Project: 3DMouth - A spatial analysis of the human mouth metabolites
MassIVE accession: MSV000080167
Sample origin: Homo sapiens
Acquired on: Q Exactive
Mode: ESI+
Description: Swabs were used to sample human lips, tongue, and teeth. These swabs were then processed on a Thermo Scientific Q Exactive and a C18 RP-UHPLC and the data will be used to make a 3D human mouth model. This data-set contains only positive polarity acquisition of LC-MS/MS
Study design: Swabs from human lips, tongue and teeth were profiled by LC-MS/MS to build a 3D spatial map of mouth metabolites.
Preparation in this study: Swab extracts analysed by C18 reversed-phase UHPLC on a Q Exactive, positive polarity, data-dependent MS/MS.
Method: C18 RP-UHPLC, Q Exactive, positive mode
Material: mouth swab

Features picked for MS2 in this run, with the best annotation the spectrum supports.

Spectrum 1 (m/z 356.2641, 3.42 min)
**High (33-100%)** 89.060 [C4H9O2+], 103.076 [C5H11O2+], 131.107 [C7H15O2+], 147.101 [C7H15O3+], 173.081
**Mid (8-33%)** 87.081 [C5H11O+], 111.044 [C6H7O2+], 133.086, 155.070, 175.133 [C9H19O3+], 229.107, 339.237 [C16H35O7+ (loss of NH3)], 356.263 [C16H38NO7+ precursor]
**Low (0-8%)** 83.050 [C5H7O+], 101.060 [C5H9O2+], 104.079, 129.055 [C6H9O3+], 297.191 [C13H29O7+ (loss of C3H9N)]
What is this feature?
Ion C16H38NO7+, likely [M+NH4]+ of C16H34O7; structure open.

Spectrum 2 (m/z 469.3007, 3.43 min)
**High (33-100%)** 87.045 [C4H7O2+], 103.076 [C5H11O2+]
**Mid (8-33%)** 85.065 [C5H9O+], 89.060 [C4H9O2+], 117.091 [C6H13O2+], 129.091 [C7H13O2+], 133.086, 147.101 [C7H15O3+]
**Low (0-8%)** 88.048, 104.079, 173.117 [C9H17O3+], 177.112
What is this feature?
The ion is C22H45O10+.

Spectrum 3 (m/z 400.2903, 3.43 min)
**High (33-100%)** 89.060 [C4H9O2+], 103.076 [C5H11O2+], 131.107 [C7H15O2+], 147.101 [C7H15O3+]
**Mid (8-33%)** 87.081 [C5H11O+], 133.086, 175.133 [C9H19O3+], 400.290 [C18H42NO8+ precursor]
**Low (0-8%)** 87.045, 90.064, 104.079, 117.091 [C6H13O2+], 132.110, 148.105, 177.112 [C8H17O4+], 341.217 [C15H33O8+ (loss of C3H9N)], 383.264 [C18H39O8+ (loss of NH3)], 384.268
Best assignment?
Ion C18H42NO8+, likely [M+NH4]+ of C18H38O8; structure open.
Candidates for C18H38O8 [M+NH4]+, with the chance of each: CCCOCCOCCOCCOCCOCCOCCOCCOC: 0.30 | COCCOCCOCCOCCOCCOCCOCCOC(C)C: 0.09 | something else: 0.61
